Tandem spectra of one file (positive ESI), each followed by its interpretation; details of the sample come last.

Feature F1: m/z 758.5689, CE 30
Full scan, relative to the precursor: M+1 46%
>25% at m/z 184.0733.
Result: [M+H]+ of PC 34:2, C42H80NO8P. Eluted at 679 s.
Annotated peaks: 184.0733 C5H15NO4P+

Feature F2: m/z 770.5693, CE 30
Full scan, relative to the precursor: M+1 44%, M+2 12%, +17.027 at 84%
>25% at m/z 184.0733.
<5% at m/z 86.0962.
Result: Likely formula C43H80NO8P ([M+H]+, ion C43H81NO8P+). Likely class: Glycerophospholipids. Eluted at 678 s.
Annotated peaks: 184.0733 C5H15NO4P+

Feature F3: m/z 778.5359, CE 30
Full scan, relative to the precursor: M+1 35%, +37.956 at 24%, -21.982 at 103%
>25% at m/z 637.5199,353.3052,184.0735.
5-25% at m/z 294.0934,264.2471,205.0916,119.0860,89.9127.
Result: Composition C44H77NO8P+; not identified further. Likely class: Glycerophospholipids. Eluted at 673 s.
Annotated peaks: 637.5199 C38H72NO4P+• | 353.3052 C22H41O3+ | 184.0735 C5H15NO4P+ | 119.0860 C9H11+

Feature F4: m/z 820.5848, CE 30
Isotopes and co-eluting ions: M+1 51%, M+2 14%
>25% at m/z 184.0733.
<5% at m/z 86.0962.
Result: Composition C47H83NO8P+; not identified further. Likely class: Glycerophospholipids. Eluted at 676 s.
Annotated peaks: 184.0733 C5H15NO4P+

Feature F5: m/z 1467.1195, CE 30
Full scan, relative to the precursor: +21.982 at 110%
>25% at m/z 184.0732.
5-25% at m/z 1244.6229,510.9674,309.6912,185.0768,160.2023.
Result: No annotation. Eluted at 682 s.

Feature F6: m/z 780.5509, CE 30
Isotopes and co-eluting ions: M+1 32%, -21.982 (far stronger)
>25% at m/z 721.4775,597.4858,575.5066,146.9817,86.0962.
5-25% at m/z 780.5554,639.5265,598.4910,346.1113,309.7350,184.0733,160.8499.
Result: Composition C42H80NNaO8P+; not identified further. Likely class: Glycerophospholipids. Eluted at 681 s.
Annotated peaks: 780.5554 C42H80NNaO8P+ (precursor) | 721.4775 C39H71NaO8P+ (loss of C3H9N) | 575.5066 C40H65NO+• | 146.9817 C2H5NaO4P+ | 86.0962 C5H12N+

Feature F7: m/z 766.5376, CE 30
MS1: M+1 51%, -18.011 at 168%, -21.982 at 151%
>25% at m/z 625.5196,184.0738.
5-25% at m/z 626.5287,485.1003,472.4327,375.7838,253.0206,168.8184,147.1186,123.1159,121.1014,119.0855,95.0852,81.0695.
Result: Composition C43H77NO8P+; not identified further. Likely class: Glycerophospholipids. Eluted at 678 s.
Annotated peaks: 625.5196 C41H69O4+ | 184.0738 C5H15NO4P+ | 123.1159 C9H15+ | 121.1014 C9H13+ | 119.0855 C9H11+ | 95.0852 C7H11+ | 81.0695 C6H9+

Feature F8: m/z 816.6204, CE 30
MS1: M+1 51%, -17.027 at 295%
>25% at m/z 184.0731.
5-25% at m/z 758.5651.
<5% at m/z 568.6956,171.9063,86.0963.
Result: No confident match or formula. Eluted at 671 s.

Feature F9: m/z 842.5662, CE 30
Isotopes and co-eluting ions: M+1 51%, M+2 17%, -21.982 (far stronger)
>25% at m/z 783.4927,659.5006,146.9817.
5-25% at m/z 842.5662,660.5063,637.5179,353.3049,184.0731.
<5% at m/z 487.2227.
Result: Likely formula C47H82NO8P ([M+Na]+, ion C47H82NNaO8P+). Likely class: Glycerophospholipids. Eluted at 672 s.
Annotated peaks: 842.5662 C47H82NNaO8P+ (precursor) | 783.4927 C44H73NaO8P+ (loss of C3H9N) | 637.5179 C42H69O4+ | 353.3049 C22H41O3+ | 146.9817 C2H5NaO4P+

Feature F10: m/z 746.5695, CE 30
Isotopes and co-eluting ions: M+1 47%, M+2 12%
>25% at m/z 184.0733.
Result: Likely formula C41H80NO8P ([M+H]+, ion C41H81NO8P+). Likely class: Glycerophospholipids. Eluted at 678 s.
Annotated peaks: 184.0733 C5H15NO4P+

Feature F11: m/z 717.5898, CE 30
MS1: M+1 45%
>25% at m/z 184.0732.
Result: [M+H]+ of SM 35:1;O2, C40H81N2O6P. Eluted at 675 s.
Annotated peaks: 184.0732 C5H15NO4P+

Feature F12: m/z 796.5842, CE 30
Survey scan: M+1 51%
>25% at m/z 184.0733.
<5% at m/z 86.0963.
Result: Best ion formula, uncertain: C45H83NO8P+. Eluted at 681 s.
Annotated peaks: 184.0733 C5H15NO4P+

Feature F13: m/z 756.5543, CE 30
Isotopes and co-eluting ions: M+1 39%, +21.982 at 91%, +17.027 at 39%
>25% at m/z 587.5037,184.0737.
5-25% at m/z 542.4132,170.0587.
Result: Likely formula C42H78NO8P ([M+H]+, ion C42H79NO8P+). Likely class: Glycerophospholipids. Eluted at 671 s.
Annotated peaks: 587.5037 C38H67O4+ | 184.0737 C5H15NO4P+

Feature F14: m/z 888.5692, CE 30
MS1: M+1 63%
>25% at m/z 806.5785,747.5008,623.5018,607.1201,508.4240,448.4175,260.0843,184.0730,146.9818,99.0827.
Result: No confident match or formula. Eluted at 682 s.

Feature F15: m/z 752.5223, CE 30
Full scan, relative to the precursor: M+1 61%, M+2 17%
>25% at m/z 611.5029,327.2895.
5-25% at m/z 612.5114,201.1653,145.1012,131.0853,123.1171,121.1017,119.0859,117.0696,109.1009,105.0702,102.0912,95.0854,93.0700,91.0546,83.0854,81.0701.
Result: PE 37:5, C42H74NO8P, [M+H]+; phosphatidylethanolamine by its class-specific fragments. Eluted at 670 s.
Annotated peaks: 612.5114 C36H71NO4P+ | 611.5029 C40H67O4+ | 327.2895 C20H39O3+ | 145.1012 C11H13+ | 131.0853 C10H11+ | 123.1171 C9H15+ | 121.1017 C9H13+ | 119.0859 C9H11+ | 117.0696 C9H9+ | 109.1009 C8H13+ | 105.0702 C8H9+ | 102.0912 C5H12NO+ | 95.0854 C7H11+ | 93.0700 C7H9+ | 91.0546 C7H7+ | 83.0854 C6H11+ | 81.0701 C6H9+

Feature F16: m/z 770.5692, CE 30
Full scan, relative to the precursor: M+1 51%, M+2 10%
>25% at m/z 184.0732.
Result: Likely formula C43H80NO8P ([M+H]+, ion C43H81NO8P+). Likely class: Glycerophospholipids. Eluted at 672 s.
Annotated peaks: 184.0732 C5H15NO4P+

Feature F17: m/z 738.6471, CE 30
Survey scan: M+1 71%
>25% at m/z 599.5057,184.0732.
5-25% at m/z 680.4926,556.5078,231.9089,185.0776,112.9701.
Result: Unknown. Eluted at 674 s.

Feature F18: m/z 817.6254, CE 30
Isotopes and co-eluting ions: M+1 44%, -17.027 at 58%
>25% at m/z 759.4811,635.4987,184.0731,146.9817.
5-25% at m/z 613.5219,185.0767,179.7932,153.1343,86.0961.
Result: Unassigned. Eluted at 678 s.

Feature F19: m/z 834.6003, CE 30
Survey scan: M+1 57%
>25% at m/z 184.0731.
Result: Likely formula C48H84NO8P ([M+H]+, ion C48H85NO8P+). Likely class: Glycerophospholipids. Eluted at 680 s.
Annotated peaks: 184.0731 C5H15NO4P+

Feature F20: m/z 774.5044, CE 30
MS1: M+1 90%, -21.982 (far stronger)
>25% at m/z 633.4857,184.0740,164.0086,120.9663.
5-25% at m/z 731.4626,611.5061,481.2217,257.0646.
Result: Composition C42H74NNaO8P+; not identified further. Likely class: Glycerophospholipids. Eluted at 677 s.
Annotated peaks: 731.4626 C40H69NaO8P+ (loss of C2H5N) | 481.2217 C24H36NO7P+• | 164.0086 C2H8NNaO4P+

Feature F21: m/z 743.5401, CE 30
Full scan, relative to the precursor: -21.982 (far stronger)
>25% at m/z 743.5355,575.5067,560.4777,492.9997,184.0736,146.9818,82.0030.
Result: No annotation. Eluted at 677 s.

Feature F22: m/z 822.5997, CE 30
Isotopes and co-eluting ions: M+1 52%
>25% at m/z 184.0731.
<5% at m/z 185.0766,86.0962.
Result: Composition C47H85NO8P+; not identified further. Likely class: Glycerophospholipids. Eluted at 681 s.
Annotated peaks: 184.0731 C5H15NO4P+

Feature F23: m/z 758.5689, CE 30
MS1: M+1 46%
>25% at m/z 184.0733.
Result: [M+H]+ of PC 34:2, C42H80NO8P. Eluted at 673 s.
Annotated peaks: 184.0733 C5H15NO4P+

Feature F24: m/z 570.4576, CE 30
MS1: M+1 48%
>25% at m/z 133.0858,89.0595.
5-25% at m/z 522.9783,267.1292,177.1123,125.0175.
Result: Likely formula C29H60O9 ([M+NH4]+, ion C29H64NO9+). Likely class: Organooxygen compounds. Eluted at 676 s.
Ranked candidates for C29H60O9 [M+NH4]+: CCCCCCCCCCCC(C)OCCOCCOCCOCCOCCOCCOCCOCCO: 26% | CCCCCCCCCCCCCOCCOCCOCCOCCOCCOCCOCCOCCO: 14% | CCCCCCCCCCC(CC)OCCOCCOCCOCCOCCOCCOCCOCCO (in silico): 4% | CCCCCCC(CCCCCC)OCCOCCOCCOCCOCCOCCOCCOCCO (in silico): 3% | not listed: 53%
Annotated peaks: 177.1123 C8H17O4+ | 133.0858 C6H13O3+ | 89.0595 C4H9O2+

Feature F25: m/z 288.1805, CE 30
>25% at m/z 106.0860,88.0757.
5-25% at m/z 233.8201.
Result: Composition C14H26NO5+; not identified further. Eluted at 674 s.
Annotated peaks: 106.0860 C4H12NO2+ | 88.0757 C4H10NO+

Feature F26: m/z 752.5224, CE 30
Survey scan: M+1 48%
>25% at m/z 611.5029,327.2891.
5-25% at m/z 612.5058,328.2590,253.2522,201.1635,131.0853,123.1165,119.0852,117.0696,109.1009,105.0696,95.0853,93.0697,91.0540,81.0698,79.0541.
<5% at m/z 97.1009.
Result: Level 3: PE 37:5 | C42H74NO8P | [M+H]+. Eluted at 676 s.
Annotated peaks: 611.5029 C40H67O4+ | 327.2891 C20H39O3+ | 253.2522 C17H33O+ | 201.1635 C15H21+ | 131.0853 C10H11+ | 123.1165 C9H15+ | 119.0852 C9H11+ | 117.0696 C9H9+ | 109.1009 C8H13+ | 105.0696 C8H9+ | 97.1009 C7H13+ | 95.0853 C7H11+ | 93.0697 C7H9+ | 91.0540 C7H7+ | 81.0698 C6H9+ | 79.0541 C6H7+

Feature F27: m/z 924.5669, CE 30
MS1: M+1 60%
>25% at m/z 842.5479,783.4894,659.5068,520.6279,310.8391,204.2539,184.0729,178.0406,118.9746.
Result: No confident match or formula. Eluted at 671 s.

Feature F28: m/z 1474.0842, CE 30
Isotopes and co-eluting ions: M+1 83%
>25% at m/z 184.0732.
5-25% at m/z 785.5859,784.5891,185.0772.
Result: Not annotated. Eluted at 678 s.

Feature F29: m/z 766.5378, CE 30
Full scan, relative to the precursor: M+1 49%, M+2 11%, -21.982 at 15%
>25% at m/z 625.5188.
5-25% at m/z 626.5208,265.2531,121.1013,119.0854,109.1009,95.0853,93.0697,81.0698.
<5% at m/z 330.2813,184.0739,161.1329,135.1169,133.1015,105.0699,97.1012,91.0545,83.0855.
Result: Level 3: PE 38:5 | C43H76NO8P | [M+H]+. Eluted at 672 s.
Annotated peaks: 625.5188 C41H69O4+ | 161.1329 C12H17+ | 135.1169 C10H15+ | 121.1013 C9H13+ | 119.0854 C9H11+ | 109.1009 C8H13+ | 105.0699 C8H9+ | 97.1012 C7H13+ | 95.0853 C7H11+ | 93.0697 C7H9+ | 81.0698 C6H9+

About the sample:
Source: Caenorhabditis elegans
Acquired on: Thermo Orbitrap ID-X Tribrid
Material: whole worms (day 1 adults)
Genotype: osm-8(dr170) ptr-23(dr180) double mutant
Time: day 1 adult
Method: positive mode lipidomics, C18
Medium: NGM plates with OP50, 51 mM NaCl
Run details: sample source: C.Elegans tissue
Study: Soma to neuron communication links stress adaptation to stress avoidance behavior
